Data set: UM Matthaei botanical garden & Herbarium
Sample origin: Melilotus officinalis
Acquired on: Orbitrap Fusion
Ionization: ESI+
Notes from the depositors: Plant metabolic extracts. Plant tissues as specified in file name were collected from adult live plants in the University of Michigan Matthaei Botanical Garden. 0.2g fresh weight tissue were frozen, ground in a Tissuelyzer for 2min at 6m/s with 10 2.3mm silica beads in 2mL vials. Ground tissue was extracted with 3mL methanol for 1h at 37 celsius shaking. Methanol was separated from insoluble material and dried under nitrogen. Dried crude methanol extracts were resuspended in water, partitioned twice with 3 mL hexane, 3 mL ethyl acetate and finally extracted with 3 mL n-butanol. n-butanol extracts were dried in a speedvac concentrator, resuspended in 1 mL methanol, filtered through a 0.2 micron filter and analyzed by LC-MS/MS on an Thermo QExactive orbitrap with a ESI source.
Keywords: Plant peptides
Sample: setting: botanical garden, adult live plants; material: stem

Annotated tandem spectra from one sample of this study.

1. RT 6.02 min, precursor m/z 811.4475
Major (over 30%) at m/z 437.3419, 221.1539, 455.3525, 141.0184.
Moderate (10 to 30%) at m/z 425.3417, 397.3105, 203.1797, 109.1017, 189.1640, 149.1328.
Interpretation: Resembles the [M+H]+ spectrum of (3beta,5xi,9xi)-3-{[2-O-(beta-D-Glucopyranosyl)-beta-D-glucopyranosyl]oxy}-23-hydroxyolean-12-en-28-oic acid (CC1(C)CCC2(C(=O)O)CCC3(C)C(=CCC4C5(C)CCC(OC6OC(CO)C(O)C(O)C6OC6OC(CO)C(O)C(O)C6O)C(C)(CO)C5CCC43C)C2C1, m/z 797.4682); the precursor differs by +O -H2. So [M+H]+ of C42H66O15. Reads as CH2 oxidized to a carbonyl. The formula is firmer than the structure.
Fragment ions: 455.3525 C30H47O3+; 437.3419 C30H45O2+; 425.3417 C29H45O2+; 397.3105 C27H41O2+; 221.1539 C14H21O2+; 203.1797 C15H23+; 189.1640 C14H21+; 149.1328 C11H17+; 141.0184 C6H5O4+; 109.1017 C8H13+

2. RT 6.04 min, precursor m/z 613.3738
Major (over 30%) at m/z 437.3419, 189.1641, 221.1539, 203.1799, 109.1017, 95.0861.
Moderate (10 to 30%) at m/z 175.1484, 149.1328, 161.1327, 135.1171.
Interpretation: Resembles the [M+H]+ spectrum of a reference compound (CC(=O)OCC1(C)C(OC(C)=O)CCC2(C)CC3CCC4C(=CC(=O)C5C(C)(C)C(OC(C)=O)CCC45C)CC3(C)CC21, m/z 599.3942); the precursor differs by +O -H2. So [M+H]+ of C36H52O8. The link is tentative.
Fragment ions: 437.3419 C30H45O2+; 203.1799 C15H23+; 189.1641 C14H21+; 175.1484 C13H19+; 161.1327 C12H17+; 149.1328 C11H17+; 135.1171 C10H15+; 109.1017 C8H13+; 95.0861 C7H11+

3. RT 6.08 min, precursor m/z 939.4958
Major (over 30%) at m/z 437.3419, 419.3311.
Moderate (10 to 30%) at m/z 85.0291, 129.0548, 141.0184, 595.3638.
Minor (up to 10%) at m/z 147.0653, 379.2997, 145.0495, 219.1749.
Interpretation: Composition C48H75O18+; not identified further. Confidence 0.98.
Fragment ions: 595.3638 C36H51O7+; 437.3419 C30H45O2+; 419.3311 C30H43O+; 379.2997 C27H39O+; 219.1749 C15H23O+; 147.0653 C6H11O4+; 145.0495 C6H9O4+; 141.0184 C6H5O4+; 129.0548 C6H9O3+; 85.0291 C4H5O2+

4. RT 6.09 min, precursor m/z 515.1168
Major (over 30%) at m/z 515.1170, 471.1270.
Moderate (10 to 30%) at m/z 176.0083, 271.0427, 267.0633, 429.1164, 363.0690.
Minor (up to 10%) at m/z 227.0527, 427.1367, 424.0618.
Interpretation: C23H24NaO12+; most likely C23H24O12 as [M+Na]+. No structure assigned. Confidence 0.98.
Fragment ions: 515.1170 precursor; 471.1270 C22H24NaO10+ loss of CO2; 429.1164 C20H22NaO9+ loss of C3H2O3; 427.1367 C21H24NaO8+ loss of C2O4; 363.0690 C15H16NaO9+; 271.0427 C9H12NaO8+; 267.0633 C14H12NaO4+; 227.0527 C8H12NaO6+; 176.0083 C7H5NaO4+•

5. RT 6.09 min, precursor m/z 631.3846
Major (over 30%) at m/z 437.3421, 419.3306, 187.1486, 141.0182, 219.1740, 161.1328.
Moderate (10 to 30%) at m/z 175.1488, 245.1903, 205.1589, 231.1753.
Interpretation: Composition C36H55O9+; not identified further. Confidence 1.00.
Fragment ions: 437.3421 C30H45O2+; 419.3306 C30H43O+; 245.1903 C17H25O+; 231.1753 C16H23O+; 219.1740 C15H23O+; 205.1589 C14H21O+; 187.1486 C14H19+; 175.1488 C13H19+; 161.1328 C12H17+; 141.0182 C6H5O4+

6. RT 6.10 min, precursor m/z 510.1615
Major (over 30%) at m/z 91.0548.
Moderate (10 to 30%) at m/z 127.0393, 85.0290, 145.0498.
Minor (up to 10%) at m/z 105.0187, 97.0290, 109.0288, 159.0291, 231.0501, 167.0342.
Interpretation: C23H28NO12+; most likely C23H24O12 as [M+NH4]+. No structure assigned. Confidence 1.00.
Fragment ions: 231.0501 C9H11O7+; 159.0291 C6H7O5+; 145.0498 C6H9O4+; 127.0393 C6H7O3+; 109.0288 C6H5O2+; 105.0187 C3H5O4+; 97.0290 C5H5O2+; 91.0548 C7H7+; 85.0290 C4H5O2+

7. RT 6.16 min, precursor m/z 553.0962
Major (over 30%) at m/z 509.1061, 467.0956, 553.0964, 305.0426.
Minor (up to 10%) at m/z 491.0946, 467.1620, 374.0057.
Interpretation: Composition C25H22NaO13+; not identified further. Confidence 0.97.
Fragment ions: 553.0964 precursor; 509.1061 C24H22NaO11+ loss of CO2; 491.0946 C24H20NaO10+ loss of CH2O3; 467.0956 C22H20NaO10+ loss of C3H2O3; 305.0426 C16H10NaO5+

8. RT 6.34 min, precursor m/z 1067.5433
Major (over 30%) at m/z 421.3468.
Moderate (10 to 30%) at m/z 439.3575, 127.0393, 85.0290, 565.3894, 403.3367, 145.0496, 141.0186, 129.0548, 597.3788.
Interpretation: Composition C54H83O21+; not identified further. This ion alone may not settle the call. Confidence 0.97.
Fragment ions: 597.3788 C36H53O7+; 439.3575 C30H47O2+; 421.3468 C30H45O+; 403.3367 C30H43+; 145.0496 C6H9O4+; 141.0186 C6H5O4+; 129.0548 C6H9O3+; 127.0393 C6H7O3+; 85.0290 C4H5O2+

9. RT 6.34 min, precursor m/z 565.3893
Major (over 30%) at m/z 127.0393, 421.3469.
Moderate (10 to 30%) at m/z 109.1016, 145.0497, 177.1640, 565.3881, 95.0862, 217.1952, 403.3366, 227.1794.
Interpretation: Composition C36H53O5+; not identified further. Confidence 0.98.
Fragment ions: 565.3881 precursor; 421.3469 C30H45O+; 403.3366 C30H43+; 227.1794 C17H23+; 217.1952 C16H25+; 177.1640 C13H21+; 145.0497 C6H9O4+; 127.0393 C6H7O3+; 109.1016 C8H13+; 95.0862 C7H11+

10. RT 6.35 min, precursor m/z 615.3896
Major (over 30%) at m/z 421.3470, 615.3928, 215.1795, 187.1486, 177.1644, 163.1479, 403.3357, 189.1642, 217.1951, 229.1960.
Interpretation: Level 3: related to the [M+H]+ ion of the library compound, CC(=O)OCC1(C)C(OC(C)=O)CCC2(C)CC3CCC4=C(CC(=O)C5C4(C)CCC(OC(C)=O)C5(C)C)CC3(C)CC21, with +O (+15.9949 Da). So [M+H]+ of C36H54O8. Probably an extra oxygen (hydroxylated or oxidized form); the site is not known. The link is tentative.
Fragment ions: 615.3928 precursor; 421.3470 C30H45O+; 229.1960 C17H25+; 217.1951 C16H25+; 215.1795 C16H23+; 189.1642 C14H21+; 187.1486 C14H19+; 177.1644 C13H21+; 163.1479 C12H19+

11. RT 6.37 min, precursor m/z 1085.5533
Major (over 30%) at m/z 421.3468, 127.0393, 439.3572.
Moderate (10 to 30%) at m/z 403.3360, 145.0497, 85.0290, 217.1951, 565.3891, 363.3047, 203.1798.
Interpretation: Composition C54H85O22+; not identified further. Confidence 0.99.
Fragment ions: 439.3572 C30H47O2+; 421.3468 C30H45O+; 403.3360 C30H43+; 363.3047 C27H39+; 217.1951 C16H25+; 203.1798 C15H23+; 145.0497 C6H9O4+; 127.0393 C6H7O3+; 85.0290 C4H5O2+

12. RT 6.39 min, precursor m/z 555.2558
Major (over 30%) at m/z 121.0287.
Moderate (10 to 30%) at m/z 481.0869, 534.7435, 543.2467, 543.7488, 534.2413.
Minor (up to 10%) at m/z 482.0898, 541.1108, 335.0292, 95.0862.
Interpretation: No annotation.

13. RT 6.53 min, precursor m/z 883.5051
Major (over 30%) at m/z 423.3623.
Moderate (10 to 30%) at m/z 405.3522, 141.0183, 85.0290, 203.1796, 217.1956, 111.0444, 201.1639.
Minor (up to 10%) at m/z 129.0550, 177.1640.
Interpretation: C46H75O16+; most likely C46H74O16 as [M+H]+. No structure assigned. Confidence 0.91.
Fragment ions: 423.3623 C30H47O+; 405.3522 C30H45+; 217.1956 C16H25+; 203.1796 C15H23+; 201.1639 C15H21+; 177.1640 C13H21+; 141.0183 C6H5O4+; 129.0550 C6H9O3+; 111.0444 C6H7O2+; 85.0290 C4H5O2+

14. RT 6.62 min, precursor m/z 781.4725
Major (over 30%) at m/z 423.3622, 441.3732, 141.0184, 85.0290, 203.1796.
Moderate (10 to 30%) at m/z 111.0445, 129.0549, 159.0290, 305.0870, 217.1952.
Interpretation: C42H69O13+; most likely C42H68O13 as [M+H]+. No structure assigned. Likely class: Prenol lipids. Confidence 0.99.
Fragment ions: 441.3732 C30H49O2+; 423.3622 C30H47O+; 305.0870 C12H17O9+; 217.1952 C16H25+; 203.1796 C15H23+; 159.0290 C6H7O5+; 141.0184 C6H5O4+; 129.0549 C6H9O3+; 111.0445 C6H7O2+; 85.0290 C4H5O2+

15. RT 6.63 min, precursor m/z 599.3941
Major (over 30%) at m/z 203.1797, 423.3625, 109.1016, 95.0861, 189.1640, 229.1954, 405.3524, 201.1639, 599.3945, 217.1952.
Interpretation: Composition C36H55O7+; not identified further. Confidence 1.00.
Fragment ions: 599.3945 precursor; 423.3625 C30H47O+; 405.3524 C30H45+; 229.1954 C17H25+; 217.1952 C16H25+; 203.1797 C15H23+; 201.1639 C15H21+; 189.1640 C14H21+; 109.1016 C8H13+; 95.0861 C7H11+

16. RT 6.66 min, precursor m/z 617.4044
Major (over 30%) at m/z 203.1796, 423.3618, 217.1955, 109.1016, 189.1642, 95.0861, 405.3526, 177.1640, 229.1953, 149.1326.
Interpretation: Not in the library, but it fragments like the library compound (CC(=O)OCC1(C)C(OC(C)=O)CCC2(C)CC3CCC4C(=CC(=O)C5C(C)(C)C(OC(C)=O)CCC45C)CC3(C)CC21) offset by +18.0106 = +H2O. That gives C36H57O8+. Likely change: water added: a hydrated form, or a less dehydrated ion of the same compound. Treat the relationship as a lead only.
Fragment ions: 423.3618 C30H47O+; 405.3526 C30H45+; 229.1953 C17H25+; 217.1955 C16H25+; 203.1796 C15H23+; 189.1642 C14H21+; 177.1640 C13H21+; 149.1326 C11H17+; 109.1016 C8H13+; 95.0861 C7H11+

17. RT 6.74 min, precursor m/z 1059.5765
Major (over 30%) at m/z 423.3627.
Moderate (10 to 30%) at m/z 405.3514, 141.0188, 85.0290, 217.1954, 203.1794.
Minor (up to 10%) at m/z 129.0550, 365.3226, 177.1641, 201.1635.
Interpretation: Composition C53H87O21+; not identified further. Confidence 0.99.
Fragment ions: 423.3627 C30H47O+; 405.3514 C30H45+; 217.1954 C16H25+; 203.1794 C15H23+; 201.1635 C15H21+; 177.1641 C13H21+; 141.0188 C6H5O4+; 129.0550 C6H9O3+; 85.0290 C4H5O2+

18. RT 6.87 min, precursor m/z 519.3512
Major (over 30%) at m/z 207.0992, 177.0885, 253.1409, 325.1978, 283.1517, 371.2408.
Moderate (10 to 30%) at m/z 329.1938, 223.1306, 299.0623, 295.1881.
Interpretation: Unknown.

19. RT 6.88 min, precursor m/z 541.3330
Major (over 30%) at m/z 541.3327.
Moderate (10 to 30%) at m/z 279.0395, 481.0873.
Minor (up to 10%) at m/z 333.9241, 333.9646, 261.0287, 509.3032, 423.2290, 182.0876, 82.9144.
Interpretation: No confident match or formula.

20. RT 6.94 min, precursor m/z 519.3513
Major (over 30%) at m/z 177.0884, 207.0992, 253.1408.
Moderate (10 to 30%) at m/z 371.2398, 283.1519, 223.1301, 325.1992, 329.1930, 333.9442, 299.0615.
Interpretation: Unassigned.

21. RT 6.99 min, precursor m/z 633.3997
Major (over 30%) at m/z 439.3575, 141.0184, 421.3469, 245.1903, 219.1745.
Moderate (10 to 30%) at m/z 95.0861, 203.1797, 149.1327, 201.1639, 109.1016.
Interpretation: Composition C36H57O9+; not identified further. Confidence 0.94.
Fragment ions: 439.3575 C30H47O2+; 421.3469 C30H45O+; 245.1903 C17H25O+; 219.1745 C15H23O+; 203.1797 C15H23+; 201.1639 C15H21+; 149.1327 C11H17+; 141.0184 C6H5O4+; 109.1016 C8H13+; 95.0861 C7H11+

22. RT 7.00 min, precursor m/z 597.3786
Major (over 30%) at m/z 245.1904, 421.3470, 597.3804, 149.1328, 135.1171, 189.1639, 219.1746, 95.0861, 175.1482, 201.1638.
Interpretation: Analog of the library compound (CC(=O)OCC1(C)C(OC(C)=O)CCC2(C)CC3CCC4C(=CC(=O)C5C(C)(C)C(OC(C)=O)CCC45C)CC3(C)CC21); mass difference -2.0157, -H2. Formula C36H52O7, [M+H]+. The link is tentative.
Fragment ions: 597.3804 precursor; 421.3470 C30H45O+; 245.1904 C17H25O+; 219.1746 C15H23O+; 201.1638 C15H21+; 189.1639 C14H21+; 175.1482 C13H19+; 149.1328 C11H17+; 135.1171 C10H15+; 95.0861 C7H11+

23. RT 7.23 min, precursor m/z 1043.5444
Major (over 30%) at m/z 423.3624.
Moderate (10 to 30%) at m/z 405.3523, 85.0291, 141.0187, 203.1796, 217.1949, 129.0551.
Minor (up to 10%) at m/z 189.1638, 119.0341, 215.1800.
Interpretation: Composition C52H83O21+; not identified further. Confidence 0.98.
Fragment ions: 423.3624 C30H47O+; 405.3523 C30H45+; 217.1949 C16H25+; 215.1800 C16H23+; 203.1796 C15H23+; 189.1638 C14H21+; 141.0187 C6H5O4+; 129.0551 C6H9O3+; 119.0341 C4H7O4+; 85.0291 C4H5O2+

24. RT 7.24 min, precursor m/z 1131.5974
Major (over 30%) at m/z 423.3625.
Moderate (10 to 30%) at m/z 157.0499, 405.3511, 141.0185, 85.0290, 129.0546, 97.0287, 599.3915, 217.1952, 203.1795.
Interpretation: Composition C56H91O23+; not identified further. Confidence 0.95.
Fragment ions: 423.3625 C30H47O+; 405.3511 C30H45+; 217.1952 C16H25+; 203.1795 C15H23+; 157.0499 C7H9O4+; 141.0185 C6H5O4+; 129.0546 C6H9O3+; 97.0287 C5H5O2+; 85.0290 C4H5O2+

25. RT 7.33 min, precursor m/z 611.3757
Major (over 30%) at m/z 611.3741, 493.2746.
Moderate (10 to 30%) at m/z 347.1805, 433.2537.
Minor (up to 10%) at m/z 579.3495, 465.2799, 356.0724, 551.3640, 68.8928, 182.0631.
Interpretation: No confident match or formula.

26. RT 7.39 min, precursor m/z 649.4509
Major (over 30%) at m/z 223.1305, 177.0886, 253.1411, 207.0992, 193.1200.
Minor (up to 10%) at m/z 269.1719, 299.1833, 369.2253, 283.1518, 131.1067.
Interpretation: No annotation.

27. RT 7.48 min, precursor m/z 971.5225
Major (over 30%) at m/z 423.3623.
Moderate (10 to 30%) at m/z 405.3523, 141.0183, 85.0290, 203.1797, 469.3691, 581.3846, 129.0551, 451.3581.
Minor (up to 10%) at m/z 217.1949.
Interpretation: C49H79O19+; most likely C49H78O19 as [M+H]+. No structure assigned. Confidence 0.97.
Fragment ions: 581.3846 C36H53O6+; 469.3691 C31H49O3+; 451.3581 C31H47O2+; 423.3623 C30H47O+; 405.3523 C30H45+; 217.1949 C16H25+; 203.1797 C15H23+; 141.0183 C6H5O4+; 129.0551 C6H9O3+; 85.0290 C4H5O2+

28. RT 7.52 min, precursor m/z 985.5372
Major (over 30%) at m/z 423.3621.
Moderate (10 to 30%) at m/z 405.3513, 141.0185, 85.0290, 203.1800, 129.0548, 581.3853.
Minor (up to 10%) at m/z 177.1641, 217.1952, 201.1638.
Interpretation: C50H81O19+; most likely C50H80O19 as [M+H]+. No structure assigned. Likely class: Prenol lipids. Confidence 0.92.
Fragment ions: 581.3853 C36H53O6+; 423.3621 C30H47O+; 405.3513 C30H45+; 217.1952 C16H25+; 203.1800 C15H23+; 201.1638 C15H21+; 177.1641 C13H21+; 141.0185 C6H5O4+; 129.0548 C6H9O3+; 85.0290 C4H5O2+

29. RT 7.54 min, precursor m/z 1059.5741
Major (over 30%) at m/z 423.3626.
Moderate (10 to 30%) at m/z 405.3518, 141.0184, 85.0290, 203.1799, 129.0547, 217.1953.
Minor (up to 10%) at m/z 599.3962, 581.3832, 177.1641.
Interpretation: Composition C53H87O21+; not identified further. Confidence 0.99.
Fragment ions: 599.3962 C36H55O7+; 423.3626 C30H47O+; 405.3518 C30H45+; 217.1953 C16H25+; 203.1799 C15H23+; 177.1641 C13H21+; 141.0184 C6H5O4+; 129.0547 C6H9O3+; 85.0290 C4H5O2+

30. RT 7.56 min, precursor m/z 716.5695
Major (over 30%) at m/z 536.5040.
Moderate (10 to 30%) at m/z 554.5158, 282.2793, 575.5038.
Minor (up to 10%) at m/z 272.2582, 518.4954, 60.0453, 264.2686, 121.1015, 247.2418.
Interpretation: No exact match. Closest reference: HexCer 34:0;O4 ([M+H]+ 734.5777), shifted by -18.0106 (-H2O). That gives C40H78NO9+. The scaffold is a hypothesis.
Fragment ions: 536.5040 C34H66NO3+; 518.4954 C34H64NO2+; 282.2793 C18H36NO+; 272.2582 C16H34NO2+; 264.2686 C18H34N+; 247.2418 C18H31+

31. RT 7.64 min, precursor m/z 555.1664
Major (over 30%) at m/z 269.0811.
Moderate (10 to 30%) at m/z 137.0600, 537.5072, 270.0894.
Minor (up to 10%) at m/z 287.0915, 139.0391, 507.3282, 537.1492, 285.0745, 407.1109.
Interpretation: No confident match or formula.

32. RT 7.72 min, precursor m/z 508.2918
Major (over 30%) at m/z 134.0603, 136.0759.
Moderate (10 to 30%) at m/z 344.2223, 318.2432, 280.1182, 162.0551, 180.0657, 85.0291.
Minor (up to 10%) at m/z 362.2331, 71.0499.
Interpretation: C27H42NO8+; most likely C27H41NO8 as [M+H]+. No structure assigned. Confidence 0.93.
Fragment ions: 362.2331 C21H32NO4+; 344.2223 C21H30NO3+; 318.2432 C20H32NO2+; 280.1182 C14H18NO5+; 180.0657 C9H10NO3+; 162.0551 C9H8NO2+; 136.0759 C8H10NO+; 134.0603 C8H8NO+; 85.0291 C4H5O2+; 71.0499 C4H7O+
Structure candidates for C27H41NO8 [M+H]+, most likely first: CCCCCCCCCCCC(=O)NC(=Cc1ccc(OC2OC(C)C(O)C(O)C2O)cc1)C(=O)O (in silico): 19%; none of these: 81%

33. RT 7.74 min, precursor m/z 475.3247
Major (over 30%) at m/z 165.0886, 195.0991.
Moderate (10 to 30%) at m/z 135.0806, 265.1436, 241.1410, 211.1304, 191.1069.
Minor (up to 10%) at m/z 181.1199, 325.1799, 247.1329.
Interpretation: Not annotated.

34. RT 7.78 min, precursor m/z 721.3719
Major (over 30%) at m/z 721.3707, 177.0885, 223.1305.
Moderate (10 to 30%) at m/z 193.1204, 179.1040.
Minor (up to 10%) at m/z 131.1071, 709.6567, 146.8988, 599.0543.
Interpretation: C43H54NaO8+; most likely C43H54O8 as [M+Na]+. No structure assigned. Likely class: Benzene and substituted derivatives. This ion alone may not settle the call. Confidence 0.92.
Fragment ions: 721.3707 precursor; 223.1305 C11H20NaO3+; 193.1204 C10H18NaO2+; 179.1040 C9H16NaO2+; 177.0885 C9H14NaO2+; 131.1071 C7H15O2+

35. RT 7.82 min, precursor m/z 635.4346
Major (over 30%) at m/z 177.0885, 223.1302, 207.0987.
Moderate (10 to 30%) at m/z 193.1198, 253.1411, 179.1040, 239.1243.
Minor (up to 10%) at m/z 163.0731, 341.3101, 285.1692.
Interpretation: Unknown.

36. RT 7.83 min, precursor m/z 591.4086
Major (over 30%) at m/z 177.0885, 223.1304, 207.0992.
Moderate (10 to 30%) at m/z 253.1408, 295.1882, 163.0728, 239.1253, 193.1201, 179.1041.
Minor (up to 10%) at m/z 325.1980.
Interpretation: Unassigned.

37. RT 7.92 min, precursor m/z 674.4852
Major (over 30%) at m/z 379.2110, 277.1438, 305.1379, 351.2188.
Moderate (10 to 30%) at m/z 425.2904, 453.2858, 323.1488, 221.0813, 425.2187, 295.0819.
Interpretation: Unassigned.

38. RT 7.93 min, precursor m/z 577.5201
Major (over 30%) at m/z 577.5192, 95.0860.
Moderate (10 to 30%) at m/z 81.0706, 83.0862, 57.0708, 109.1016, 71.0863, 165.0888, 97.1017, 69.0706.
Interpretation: Composition C37H69O4+; not identified further. Confidence 1.00.
Fragment ions: 577.5192 precursor; 109.1016 C8H13+; 97.1017 C7H13+; 95.0860 C7H11+; 83.0862 C6H11+; 81.0706 C6H9+; 71.0863 C5H11+; 69.0706 C5H9+; 57.0708 C4H9+
